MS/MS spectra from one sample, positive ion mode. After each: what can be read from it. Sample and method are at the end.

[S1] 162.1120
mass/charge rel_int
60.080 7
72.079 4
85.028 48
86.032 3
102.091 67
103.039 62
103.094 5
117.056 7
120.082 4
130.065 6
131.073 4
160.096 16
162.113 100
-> Fragments: 103.039 C4H7O3+, 102.091 C5H12NO+. The ion is C7H16NO3+. (p = 1.00). It comes off at 0.2 min.

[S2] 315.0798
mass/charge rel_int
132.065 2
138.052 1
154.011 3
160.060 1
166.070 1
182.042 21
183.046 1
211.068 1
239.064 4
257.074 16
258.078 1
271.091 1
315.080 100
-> Tentative: EDTA (C10H16N2O8, [M+Na]+), O=C(O)CN(CCN(CC(=O)O)CC(=O)O)CC(=O)O, or a close isomer. Compound class: Carboxylic acids and derivatives. It comes off at 0.3 min.

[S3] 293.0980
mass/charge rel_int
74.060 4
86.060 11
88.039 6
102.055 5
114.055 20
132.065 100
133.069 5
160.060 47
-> Assigned ions: 160.060 C6H10NO4+, 132.065 C5H10NO3+, 114.055 C5H8NO2+, 86.060 C4H8NO+. Level 2: EDTA | C10H16N2O8 | [M+H]+ | O=C(O)CN(CCN(CC(=O)O)CC(=O)O)CC(=O)O. Belongs to Organic acids and derivatives > Carboxylic acids and derivatives. It comes off at 0.3 min.

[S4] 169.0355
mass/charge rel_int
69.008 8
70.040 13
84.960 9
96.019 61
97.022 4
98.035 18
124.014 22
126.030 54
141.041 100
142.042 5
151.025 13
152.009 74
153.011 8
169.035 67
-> Neutral losses: CO (carbon monoxide) to 141.041. Neutral formula C5H4N4O3 ([M+H]+); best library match Uric acid, SMILES [nH]1c(=O)[nH]c2[nH]c(=O)[nH]c2c1=O. Class: Organoheterocyclic compounds > Imidazopyrimidines. It comes off at 0.3 min.

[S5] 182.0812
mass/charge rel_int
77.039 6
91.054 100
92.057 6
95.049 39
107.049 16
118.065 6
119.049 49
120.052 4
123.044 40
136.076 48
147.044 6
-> Neutral formula C9H11NO3 ([M+H]+); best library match Tyrosine, SMILES NC(Cc1ccc(O)cc1)C(=O)O. Belongs to Carboxylic acids and derivatives. It comes off at 0.3 min.

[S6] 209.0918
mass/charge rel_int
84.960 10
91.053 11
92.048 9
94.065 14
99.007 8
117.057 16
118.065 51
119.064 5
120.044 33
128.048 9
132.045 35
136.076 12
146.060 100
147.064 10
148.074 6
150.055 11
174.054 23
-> Neutral formula C10H12N2O3 ([M+H]+); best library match Kynurenine, SMILES Nc1ccccc1C(=O)CC(N)C(=O)O. Compound class: Organic oxygen compounds / Organooxygen compounds. It comes off at 0.5 min.

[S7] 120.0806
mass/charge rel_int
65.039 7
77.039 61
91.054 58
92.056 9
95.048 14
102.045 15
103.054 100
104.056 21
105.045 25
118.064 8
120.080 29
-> The ion is C8H10N+. (p = 1.00). It comes off at 0.5 min.

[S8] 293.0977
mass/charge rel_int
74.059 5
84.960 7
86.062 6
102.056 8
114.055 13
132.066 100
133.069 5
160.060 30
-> [M+H]+, C10H16N2O8, O=C(O)CN(CCN(CC(=O)O)CC(=O)O)CC(=O)O, EDTA [level 2]. (Organic acids and derivatives / Carboxylic acids and derivatives). It comes off at 0.8 min.

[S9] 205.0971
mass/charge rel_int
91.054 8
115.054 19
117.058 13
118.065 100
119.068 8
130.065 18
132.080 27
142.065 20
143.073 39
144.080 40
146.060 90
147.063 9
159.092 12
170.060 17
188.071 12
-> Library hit: Tryptophan; C11H12N2O2; [M+H]+; NC(Cc1c[nH]c2ccccc12)C(=O)O. Class: Organoheterocyclic compounds / Indoles and derivatives. It comes off at 1.0 min.

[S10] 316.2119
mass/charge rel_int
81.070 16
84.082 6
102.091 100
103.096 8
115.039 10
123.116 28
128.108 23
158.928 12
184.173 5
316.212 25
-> C16H30NO5+; most likely C16H29NO5 as [M+H]+. No structure assigned. Class: Fatty Acyls. (p = 0.90). It comes off at 3.0 min.
Candidates for C16H29NO5 [M+H]+, with the chance of each: 0.11 COC(=O)CCC(=O)OCCN1C(C)(C)CC(O)CC1(C)C | 0.03 CC1(C)CC(OC(=O)CCCC(=O)O)CC(C)(C)N1CCO (in silico) | 0.03 COC(=O)CCC(=O)OC1CC(C)(C)N(CCO)C(C)(C)C1 (in silico) | 0.83 not listed

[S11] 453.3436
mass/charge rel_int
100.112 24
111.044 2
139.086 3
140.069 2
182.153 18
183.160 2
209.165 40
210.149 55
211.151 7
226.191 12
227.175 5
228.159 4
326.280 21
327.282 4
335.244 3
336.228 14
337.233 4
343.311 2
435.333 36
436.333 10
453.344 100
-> The ion is C24H45N4O4+. Class: Lactams. (p = 1.00). It comes off at 3.9 min.

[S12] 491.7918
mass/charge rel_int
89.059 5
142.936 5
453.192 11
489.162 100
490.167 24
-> No confident match or formula. It comes off at 4.4 min.

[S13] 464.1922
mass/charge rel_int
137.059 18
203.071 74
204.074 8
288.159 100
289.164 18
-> Fragments: 288.159 C17H22NO3+, 203.071 C12H11O3+, 137.059 C8H9O2+. C23H30NO9+; most likely C23H29NO9 as [M+H]+. No structure assigned. Class: Organooxygen compounds. (p = 0.97). It comes off at 4.6 min.
Candidates for C23H29NO9 [M+H]+, with the chance of each: 0.21 COc1cc(C=CC=CC(=O)N2CCCCC2)ccc1OC1OC(C(=O)O)C(O)C(O)C1O (in silico) | 0.03 COc1ccc(C=CC=CC(=O)N2CCCCC2)cc1OC1OC(C(=O)O)C(O)C(O)C1O (in silico) | 0.76 not listed

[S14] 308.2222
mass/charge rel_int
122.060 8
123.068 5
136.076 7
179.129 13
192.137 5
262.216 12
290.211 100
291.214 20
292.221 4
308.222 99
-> C18H30NO3+; most likely C18H29NO3 as [M+H]+. No structure assigned. Class: Pyridines and derivatives. (p = 1.00). It comes off at 4.7 min.

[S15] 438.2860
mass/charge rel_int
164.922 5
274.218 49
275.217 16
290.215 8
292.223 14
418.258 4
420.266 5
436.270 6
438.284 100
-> No annotation. It comes off at 4.8 min.

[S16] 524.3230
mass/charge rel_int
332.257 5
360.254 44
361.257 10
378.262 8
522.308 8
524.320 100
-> C28H46NO8+; most likely C28H45NO8 as [M+H]+. No structure assigned. (p = 0.92). It comes off at 4.9 min.

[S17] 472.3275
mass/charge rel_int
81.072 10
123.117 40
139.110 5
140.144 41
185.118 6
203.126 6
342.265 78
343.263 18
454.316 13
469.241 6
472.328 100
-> C25H46NO7+ fits the precursor and fragments; [M+H]+ of C25H45NO7. Structure not assigned. It comes off at 4.9 min.

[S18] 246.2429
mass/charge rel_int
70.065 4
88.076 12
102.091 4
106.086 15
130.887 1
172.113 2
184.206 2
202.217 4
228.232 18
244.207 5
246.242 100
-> The ion is C14H32NO2+. (p = 1.00). It comes off at 5.1 min.

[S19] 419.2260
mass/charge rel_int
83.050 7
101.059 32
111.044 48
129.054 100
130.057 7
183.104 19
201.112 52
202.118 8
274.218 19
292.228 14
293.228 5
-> [M+H]+ of C20H34O9. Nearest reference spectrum (AA-BD)2 linear, OC(=O)CCCCC(=O)OCCCCOC(=O)CCCCC(=O)OCCCCO; the fit is partial, so an isomer is as likely. It comes off at 5.1 min.

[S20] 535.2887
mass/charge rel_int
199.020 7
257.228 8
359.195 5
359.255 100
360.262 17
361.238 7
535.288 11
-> Fragments: 361.238 C22H33O4+, 359.255 C21H36NaO3+. C27H44NaO9+; most likely C27H44O9 as [M+Na]+. No structure assigned. Class: Steroids and steroid derivatives. (p = 0.97). It comes off at 5.3 min.
Candidates for C27H44O9 [M+Na]+, with the chance of each: 0.09 Pregnanetriol 3a-O-b-glucuronide, CC(O)C1(O)CCC2C3CCC4CC(OC5OC(C(=O)O)C(O)C(O)C5O)CCC4(C)C3CCC21C | 0.04 CC(O)C1CCC2C3CC(O)C4CC(OC5OC(C(=O)O)C(O)C(O)C5O)CCC4(C)C3CCC12C | 0.87 not listed

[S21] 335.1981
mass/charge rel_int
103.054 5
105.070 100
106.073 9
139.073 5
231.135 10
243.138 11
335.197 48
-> Peaks explained: 231.135 C11H15N6+, 105.070 C8H9+, 103.054 C8H7+. C19H23N6+; most likely C19H22N6 as [M+H]+. No structure assigned. (p = 0.98). It comes off at 5.4 min.
Candidates for C19H22N6 [M+H]+, with the chance of each: 0.05 2-N,4-N-bis(2-phenylethyl)-1,3,5-triazine-2,4,6-triamine, Nc1nc(NCCc2ccccc2)nc(NCCc2ccccc2)n1 | 0.05 Cc1ccccc1CNc1nc(N)nc(NCc2ccccc2C)n1 (in silico) | 0.03 Cc1ccc(CNc2nc(N)nc(NCc3ccc(C)cc3)n2)cc1 (in silico) | 0.87 not listed

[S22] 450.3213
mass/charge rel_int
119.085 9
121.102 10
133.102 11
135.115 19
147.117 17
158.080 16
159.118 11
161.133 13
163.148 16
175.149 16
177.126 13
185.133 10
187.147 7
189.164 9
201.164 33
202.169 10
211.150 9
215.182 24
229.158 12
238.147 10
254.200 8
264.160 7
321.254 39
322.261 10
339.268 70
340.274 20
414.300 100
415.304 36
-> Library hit: glycodeoxycholic acid; C26H43NO5; [M+H]+; CC12C(O)CC3C(CCC4CC(O)CCC43C)C1CCC2C(C)CCC(=O)NCC(=O)O. Compound class: Steroids and steroid derivatives. It comes off at 5.8 min.

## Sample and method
Sample origin: Homo sapiens
Instrument: maXis
Preparation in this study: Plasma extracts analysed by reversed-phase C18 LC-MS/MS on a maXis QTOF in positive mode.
Material: blood plasma
Method: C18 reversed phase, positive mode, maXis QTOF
Title: ONR - Human-Plasma - QTOF
Accession: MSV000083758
